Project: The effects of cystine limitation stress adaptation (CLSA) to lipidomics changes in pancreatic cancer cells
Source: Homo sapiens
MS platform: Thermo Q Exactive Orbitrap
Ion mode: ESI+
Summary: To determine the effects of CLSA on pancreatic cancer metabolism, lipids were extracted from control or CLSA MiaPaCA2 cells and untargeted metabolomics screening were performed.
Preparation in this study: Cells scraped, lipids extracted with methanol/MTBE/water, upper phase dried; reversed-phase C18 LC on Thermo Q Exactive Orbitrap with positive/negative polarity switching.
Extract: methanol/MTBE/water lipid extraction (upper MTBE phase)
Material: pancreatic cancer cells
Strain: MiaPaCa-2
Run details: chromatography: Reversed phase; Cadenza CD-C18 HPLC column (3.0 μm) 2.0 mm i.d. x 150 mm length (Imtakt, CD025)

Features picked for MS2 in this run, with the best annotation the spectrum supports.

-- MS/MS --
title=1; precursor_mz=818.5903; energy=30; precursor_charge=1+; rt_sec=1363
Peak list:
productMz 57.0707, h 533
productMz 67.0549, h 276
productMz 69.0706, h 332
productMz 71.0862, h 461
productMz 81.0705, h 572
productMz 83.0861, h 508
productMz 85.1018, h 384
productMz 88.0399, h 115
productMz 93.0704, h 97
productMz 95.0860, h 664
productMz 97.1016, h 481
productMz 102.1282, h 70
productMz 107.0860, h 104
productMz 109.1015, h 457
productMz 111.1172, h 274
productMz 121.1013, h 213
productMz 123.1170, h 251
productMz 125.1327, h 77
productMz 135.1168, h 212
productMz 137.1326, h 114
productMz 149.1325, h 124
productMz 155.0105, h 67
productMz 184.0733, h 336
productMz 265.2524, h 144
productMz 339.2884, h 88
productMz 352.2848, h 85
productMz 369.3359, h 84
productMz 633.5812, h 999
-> [M+H]+ of PS 38:1, C44H84NO10P (rule-based lipid annotation). Sum composition; the individual chains are not resolved.
Annotated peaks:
57.0707 C4H9+
67.0549 C5H7+
69.0706 C5H9+
71.0862 C5H11+
81.0705 C6H9+
83.0861 C6H11+
85.1018 C6H13+
88.0399 C3H6NO2+
93.0704 C7H9+
95.0860 C7H11+
97.1016 C7H13+
102.1282 C6H16N+
107.0860 C8H11+
109.1015 C8H13+
111.1172 C8H15+
121.1013 C9H13+
123.1170 C9H15+
125.1327 C9H17+
135.1168 C10H15+
137.1326 C10H17+
149.1325 C11H17+
155.0105 C3H8O5P+
265.2524 C18H33O+
339.2884 C21H39O3+
352.2848 C21H38NO3+
369.3359 C23H45O3+
633.5812 C41H77O4+ (loss of C3H8NO6P)

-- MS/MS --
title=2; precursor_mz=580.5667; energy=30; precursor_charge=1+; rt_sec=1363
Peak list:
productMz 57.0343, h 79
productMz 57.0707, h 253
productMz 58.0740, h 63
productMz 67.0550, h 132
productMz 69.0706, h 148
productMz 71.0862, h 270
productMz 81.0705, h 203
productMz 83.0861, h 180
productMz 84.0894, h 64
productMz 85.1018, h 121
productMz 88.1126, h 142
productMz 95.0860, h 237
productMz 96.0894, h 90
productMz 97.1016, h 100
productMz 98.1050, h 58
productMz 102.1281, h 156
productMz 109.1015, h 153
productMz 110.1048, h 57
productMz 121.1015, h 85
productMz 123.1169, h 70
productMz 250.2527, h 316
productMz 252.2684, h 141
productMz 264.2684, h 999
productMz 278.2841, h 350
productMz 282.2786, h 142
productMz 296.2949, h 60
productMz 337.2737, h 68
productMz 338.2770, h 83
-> [M+H]+ of Cer 37:1;O2, C37H73NO3 (rule-based lipid annotation).
Annotated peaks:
57.0343 C3H5O+
57.0707 C4H9+
67.0550 C5H7+
69.0706 C5H9+
71.0862 C5H11+
81.0705 C6H9+
83.0861 C6H11+
85.1018 C6H13+
88.1126 C5H14N+
95.0860 C7H11+
97.1016 C7H13+
102.1281 C6H16N+
109.1015 C8H13+
121.1015 C9H13+
123.1169 C9H15+
250.2527 C17H32N+
252.2684 C17H34N+
264.2684 C18H34N+
278.2841 C19H36N+
282.2786 C18H36NO+
296.2949 C19H38NO+

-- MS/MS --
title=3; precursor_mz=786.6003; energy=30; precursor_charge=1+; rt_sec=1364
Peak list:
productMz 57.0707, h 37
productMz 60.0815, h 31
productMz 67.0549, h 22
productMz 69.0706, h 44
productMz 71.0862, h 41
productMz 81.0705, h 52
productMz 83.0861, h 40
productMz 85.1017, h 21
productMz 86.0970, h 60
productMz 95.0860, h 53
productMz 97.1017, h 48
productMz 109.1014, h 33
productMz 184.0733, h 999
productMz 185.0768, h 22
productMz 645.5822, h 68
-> Composition C44H85NO8P+; not identified further. (p = 1.00).
Annotated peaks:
69.0706 C5H9+
71.0862 C5H11+
81.0705 C6H9+
83.0861 C6H11+
86.0970 C5H12N+
95.0860 C7H11+
97.1017 C7H13+
184.0733 C5H15NO4P+
645.5822 C42H77O4+ (loss of C2H8NO4P)

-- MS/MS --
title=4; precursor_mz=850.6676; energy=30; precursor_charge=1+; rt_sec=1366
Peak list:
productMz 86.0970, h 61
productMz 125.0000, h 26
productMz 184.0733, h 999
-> Lipid: PC O-42:5 (C50H92NO7P, [M+H]+). Sum composition; the individual chains are not resolved.
Annotated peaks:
86.0970 C5H12N+
184.0733 C5H15NO4P+

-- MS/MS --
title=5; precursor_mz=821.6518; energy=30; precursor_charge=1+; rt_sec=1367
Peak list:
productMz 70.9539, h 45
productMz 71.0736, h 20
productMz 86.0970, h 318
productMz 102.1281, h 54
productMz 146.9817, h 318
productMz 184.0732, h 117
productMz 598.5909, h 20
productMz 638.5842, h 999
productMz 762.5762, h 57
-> C46H91N2NaO6P+; most likely C46H91N2O6P as [M+Na]+. No structure assigned. Class: Sphingolipids. (p = 0.96).
Annotated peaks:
86.0970 C5H12N+
102.1281 C6H16N+
146.9817 C2H5NaO4P+
638.5842 C41H77NNaO2+ (loss of C5H14NO4P)
762.5762 C43H82NNaO6P+ (loss of C3H9N)

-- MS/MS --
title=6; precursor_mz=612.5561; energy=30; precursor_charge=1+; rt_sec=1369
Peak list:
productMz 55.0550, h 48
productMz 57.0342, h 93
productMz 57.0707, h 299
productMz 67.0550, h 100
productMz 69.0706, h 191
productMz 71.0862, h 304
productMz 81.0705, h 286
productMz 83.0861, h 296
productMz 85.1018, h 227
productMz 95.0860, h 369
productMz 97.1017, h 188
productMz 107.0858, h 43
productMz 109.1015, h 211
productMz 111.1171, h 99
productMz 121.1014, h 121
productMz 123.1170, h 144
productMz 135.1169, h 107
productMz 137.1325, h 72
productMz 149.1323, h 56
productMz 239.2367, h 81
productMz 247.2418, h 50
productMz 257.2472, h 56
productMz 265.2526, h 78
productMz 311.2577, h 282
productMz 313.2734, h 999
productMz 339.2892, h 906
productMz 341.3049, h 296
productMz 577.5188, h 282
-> [M+NH4]+ of DG 16:0_18:1, C37H70O5 (rule-based lipid annotation).
Annotated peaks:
55.0550 C4H7+
57.0342 C3H5O+
57.0707 C4H9+
67.0550 C5H7+
69.0706 C5H9+
71.0862 C5H11+
81.0705 C6H9+
83.0861 C6H11+
85.1018 C6H13+
95.0860 C7H11+
97.1017 C7H13+
107.0858 C8H11+
109.1015 C8H13+
111.1171 C8H15+
121.1014 C9H13+
123.1170 C9H15+
135.1169 C10H15+
137.1325 C10H17+
149.1323 C11H17+
239.2367 C16H31O+
247.2418 C18H31+
257.2472 C16H33O2+
265.2526 C18H33O+
311.2577 C19H35O3+
313.2734 C19H37O3+
339.2892 C21H39O3+
341.3049 C21H41O3+
577.5188 C37H69O4+ (loss of H2O + NH3)

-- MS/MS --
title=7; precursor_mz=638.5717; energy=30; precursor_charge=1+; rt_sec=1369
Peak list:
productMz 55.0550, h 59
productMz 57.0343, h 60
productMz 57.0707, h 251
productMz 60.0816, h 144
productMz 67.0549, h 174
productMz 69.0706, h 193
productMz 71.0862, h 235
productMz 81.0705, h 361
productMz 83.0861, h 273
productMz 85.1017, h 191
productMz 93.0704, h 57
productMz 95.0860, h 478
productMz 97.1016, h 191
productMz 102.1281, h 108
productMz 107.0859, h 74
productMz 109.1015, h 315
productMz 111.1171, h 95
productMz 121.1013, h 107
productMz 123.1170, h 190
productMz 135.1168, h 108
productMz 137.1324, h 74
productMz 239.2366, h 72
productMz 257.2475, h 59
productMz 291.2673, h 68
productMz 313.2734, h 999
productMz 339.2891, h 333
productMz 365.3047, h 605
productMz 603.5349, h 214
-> Composition C39H76NO5+; not identified further. Class: Glycerolipids. (p = 1.00).
Annotated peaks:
55.0550 C4H7+
57.0343 C3H5O+
57.0707 C4H9+
67.0549 C5H7+
69.0706 C5H9+
71.0862 C5H11+
81.0705 C6H9+
83.0861 C6H11+
85.1017 C6H13+
93.0704 C7H9+
95.0860 C7H11+
97.1016 C7H13+
107.0859 C8H11+
109.1015 C8H13+
111.1171 C8H15+
121.1013 C9H13+
123.1170 C9H15+
135.1168 C10H15+
137.1324 C10H17+
239.2366 C16H31O+
257.2475 C16H33O2+
291.2673 C20H35O+
313.2734 C19H37O3+
339.2891 C21H39O3+
365.3047 C23H41O3+
603.5349 C39H71O4+ (loss of H2O + NH3)

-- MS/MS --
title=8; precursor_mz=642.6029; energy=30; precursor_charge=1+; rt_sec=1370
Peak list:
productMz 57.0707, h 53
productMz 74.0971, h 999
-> Composition C39H80NO5+; not identified further. (p = 0.94).
Annotated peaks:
57.0707 C4H9+

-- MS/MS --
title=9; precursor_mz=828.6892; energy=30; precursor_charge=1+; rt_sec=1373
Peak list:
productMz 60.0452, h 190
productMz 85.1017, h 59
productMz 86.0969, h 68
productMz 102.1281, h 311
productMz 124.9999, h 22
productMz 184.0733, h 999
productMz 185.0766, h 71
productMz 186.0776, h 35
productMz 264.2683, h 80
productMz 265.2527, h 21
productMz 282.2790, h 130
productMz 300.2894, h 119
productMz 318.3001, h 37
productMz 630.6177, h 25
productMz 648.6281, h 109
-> [M+H]+ of PC O-40:2, C48H94NO7P (rule-based lipid annotation).
Annotated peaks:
60.0452 C2H6NO+
85.1017 C6H13+
86.0969 C5H12N+
102.1281 C6H16N+
184.0733 C5H15NO4P+
264.2683 C18H34N+
282.2790 C18H36NO+
300.2894 C18H38NO2+
648.6281 C42H82NO3+ (loss of C6H13O4P)

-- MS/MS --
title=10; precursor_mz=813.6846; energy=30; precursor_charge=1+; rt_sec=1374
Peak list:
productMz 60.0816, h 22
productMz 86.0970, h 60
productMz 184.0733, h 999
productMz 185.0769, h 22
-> [M+H]+ of SM 42:2;O2, C47H93N2O6P (rule-based lipid annotation). Sum composition; the individual chains are not resolved.
Annotated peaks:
86.0970 C5H12N+
184.0733 C5H15NO4P+

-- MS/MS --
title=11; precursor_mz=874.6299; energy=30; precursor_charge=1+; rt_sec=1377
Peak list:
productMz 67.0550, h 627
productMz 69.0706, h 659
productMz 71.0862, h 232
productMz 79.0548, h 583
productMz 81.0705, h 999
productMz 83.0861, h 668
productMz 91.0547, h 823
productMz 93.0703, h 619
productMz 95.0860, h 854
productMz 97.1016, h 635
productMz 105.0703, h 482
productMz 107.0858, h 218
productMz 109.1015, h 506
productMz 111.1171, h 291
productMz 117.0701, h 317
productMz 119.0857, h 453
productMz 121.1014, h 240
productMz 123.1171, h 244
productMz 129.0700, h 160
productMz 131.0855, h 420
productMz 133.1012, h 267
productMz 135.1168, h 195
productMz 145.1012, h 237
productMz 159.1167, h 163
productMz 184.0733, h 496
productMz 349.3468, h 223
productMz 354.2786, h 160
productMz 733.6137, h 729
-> Composition C51H89NO8P+; not identified further. Class: Glycerophospholipids. (p = 0.97).
Annotated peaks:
67.0550 C5H7+
69.0706 C5H9+
71.0862 C5H11+
79.0548 C6H7+
81.0705 C6H9+
83.0861 C6H11+
91.0547 C7H7+
93.0703 C7H9+
95.0860 C7H11+
97.1016 C7H13+
105.0703 C8H9+
107.0858 C8H11+
109.1015 C8H13+
111.1171 C8H15+
117.0701 C9H9+
119.0857 C9H11+
121.1014 C9H13+
123.1171 C9H15+
129.0700 C10H9+
131.0855 C10H11+
133.1012 C10H13+
135.1168 C10H15+
145.1012 C11H13+
159.1167 C12H15+
184.0733 C5H15NO4P+
349.3468 C24H45O+
733.6137 C49H81O4+ (loss of C2H8NO4P)

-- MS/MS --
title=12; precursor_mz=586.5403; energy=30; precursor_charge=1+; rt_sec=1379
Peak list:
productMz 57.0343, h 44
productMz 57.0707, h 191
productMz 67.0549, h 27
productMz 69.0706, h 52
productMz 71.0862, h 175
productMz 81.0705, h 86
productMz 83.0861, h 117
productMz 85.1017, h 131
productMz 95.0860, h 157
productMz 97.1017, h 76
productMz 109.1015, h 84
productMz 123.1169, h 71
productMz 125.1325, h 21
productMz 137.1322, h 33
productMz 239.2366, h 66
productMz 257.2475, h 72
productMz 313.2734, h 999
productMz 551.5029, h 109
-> Head-group and chain ions give diacylglycerol: DG 16:0_16:0, C35H68O5, [M+NH4]+.
Annotated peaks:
57.0343 C3H5O+
57.0707 C4H9+
69.0706 C5H9+
71.0862 C5H11+
81.0705 C6H9+
83.0861 C6H11+
85.1017 C6H13+
95.0860 C7H11+
97.1017 C7H13+
109.1015 C8H13+
123.1169 C9H15+
239.2366 C16H31O+
257.2475 C16H33O2+
313.2734 C19H37O3+
551.5029 C35H67O4+ (loss of H2O + NH3)

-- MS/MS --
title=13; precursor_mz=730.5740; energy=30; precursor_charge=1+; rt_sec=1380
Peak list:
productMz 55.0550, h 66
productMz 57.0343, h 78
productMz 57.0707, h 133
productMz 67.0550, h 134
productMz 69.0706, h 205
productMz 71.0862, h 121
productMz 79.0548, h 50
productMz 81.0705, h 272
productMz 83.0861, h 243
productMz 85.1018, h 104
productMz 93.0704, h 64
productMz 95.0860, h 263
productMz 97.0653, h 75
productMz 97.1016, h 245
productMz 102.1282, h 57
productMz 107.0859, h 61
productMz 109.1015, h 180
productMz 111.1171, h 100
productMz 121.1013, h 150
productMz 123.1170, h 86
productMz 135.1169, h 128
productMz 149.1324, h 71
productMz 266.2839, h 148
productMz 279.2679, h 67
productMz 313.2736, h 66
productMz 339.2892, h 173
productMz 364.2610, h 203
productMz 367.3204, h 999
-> Composition C41H81NO7P+; not identified further. Class: Glycerophospholipids. (p = 1.00).
Annotated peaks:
55.0550 C4H7+
57.0343 C3H5O+
57.0707 C4H9+
67.0550 C5H7+
69.0706 C5H9+
71.0862 C5H11+
79.0548 C6H7+
81.0705 C6H9+
83.0861 C6H11+
85.1018 C6H13+
93.0704 C7H9+
95.0860 C7H11+
97.0653 C6H9O+
97.1016 C7H13+
102.1282 C6H16N+
107.0859 C8H11+
109.1015 C8H13+
111.1171 C8H15+
121.1013 C9H13+
123.1170 C9H15+
135.1169 C10H15+
149.1324 C11H17+
266.2839 C18H36N+
279.2679 C19H35O+
313.2736 C19H37O3+
339.2892 C21H39O3+
364.2610 C18H39NO4P+
367.3204 C23H43O3+

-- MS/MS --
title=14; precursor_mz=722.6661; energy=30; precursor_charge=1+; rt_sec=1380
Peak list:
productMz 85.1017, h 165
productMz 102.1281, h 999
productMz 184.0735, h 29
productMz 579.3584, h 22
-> Precursor ion composition C45H88NO5+; no structure assigned.
Annotated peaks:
85.1017 C6H13+

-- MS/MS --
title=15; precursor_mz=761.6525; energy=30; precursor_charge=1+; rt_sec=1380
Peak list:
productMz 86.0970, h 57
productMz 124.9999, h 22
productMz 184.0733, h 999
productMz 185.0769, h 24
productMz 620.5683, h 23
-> Lipid: SM 38:0;O2 (C43H89N2O6P, [M+H]+).
Annotated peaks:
86.0970 C5H12N+
184.0733 C5H15NO4P+

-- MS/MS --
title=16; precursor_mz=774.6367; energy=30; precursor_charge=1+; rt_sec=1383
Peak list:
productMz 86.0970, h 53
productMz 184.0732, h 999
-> Level 3: PC O-36:1 | C44H88NO7P | [M+H]+. Sum composition; the individual chains are not resolved.
Annotated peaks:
86.0970 C5H12N+
184.0732 C5H15NO4P+

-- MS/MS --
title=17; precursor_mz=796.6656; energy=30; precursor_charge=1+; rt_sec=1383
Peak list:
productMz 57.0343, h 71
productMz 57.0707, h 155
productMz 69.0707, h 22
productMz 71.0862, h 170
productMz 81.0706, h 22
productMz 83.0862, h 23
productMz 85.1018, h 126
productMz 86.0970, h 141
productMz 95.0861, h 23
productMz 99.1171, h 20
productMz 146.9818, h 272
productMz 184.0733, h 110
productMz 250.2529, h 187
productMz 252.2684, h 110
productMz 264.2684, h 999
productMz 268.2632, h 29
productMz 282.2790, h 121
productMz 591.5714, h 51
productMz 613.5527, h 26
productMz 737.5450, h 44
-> Lipid: HexCer 18:1;O2/23:1 (C47H89NO8, [M+H]+). Double-bond positions are not determined.
Annotated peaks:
57.0343 C3H5O+
57.0707 C4H9+
71.0862 C5H11+
85.1018 C6H13+
250.2529 C17H32N+
252.2684 C17H34N+
264.2684 C18H34N+
282.2790 C18H36NO+
591.5714 C39H75O3+

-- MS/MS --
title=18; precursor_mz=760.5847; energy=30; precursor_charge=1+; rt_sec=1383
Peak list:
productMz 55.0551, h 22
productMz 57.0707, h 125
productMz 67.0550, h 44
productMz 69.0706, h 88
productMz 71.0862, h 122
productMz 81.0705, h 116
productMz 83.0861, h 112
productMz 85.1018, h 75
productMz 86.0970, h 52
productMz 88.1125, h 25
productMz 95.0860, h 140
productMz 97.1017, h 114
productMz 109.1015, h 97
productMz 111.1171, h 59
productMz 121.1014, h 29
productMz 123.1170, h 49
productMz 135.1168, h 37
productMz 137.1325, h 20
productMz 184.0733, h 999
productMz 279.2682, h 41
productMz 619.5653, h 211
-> Composition C42H83NO8P+; not identified further. Class: Glycerophospholipids. (p = 0.99).
Annotated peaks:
57.0707 C4H9+
67.0550 C5H7+
69.0706 C5H9+
71.0862 C5H11+
81.0705 C6H9+
83.0861 C6H11+
85.1018 C6H13+
86.0970 C5H12N+
95.0860 C7H11+
97.1017 C7H13+
109.1015 C8H13+
111.1171 C8H15+
123.1170 C9H15+
184.0733 C5H15NO4P+
279.2682 C19H35O+
619.5653 C40H75O4+ (loss of C2H8NO4P)

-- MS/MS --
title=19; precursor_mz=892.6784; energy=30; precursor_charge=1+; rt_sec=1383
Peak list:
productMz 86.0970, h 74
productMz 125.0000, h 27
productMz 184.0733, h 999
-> Lipid PC 44:5 (C52H94NO8P, [M+H]+); chains and positions are not fixed. (p = 0.94).
Annotated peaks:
86.0970 C5H12N+
184.0733 C5H15NO4P+

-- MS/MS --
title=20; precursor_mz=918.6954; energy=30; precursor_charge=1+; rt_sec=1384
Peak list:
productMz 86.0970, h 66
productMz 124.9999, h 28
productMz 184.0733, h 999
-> C54H97NO8P+; most likely C54H96NO8P as [M+H]+. No structure assigned. Class: Glycerophospholipids. (p = 1.00).
Annotated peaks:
86.0970 C5H12N+
184.0733 C5H15NO4P+
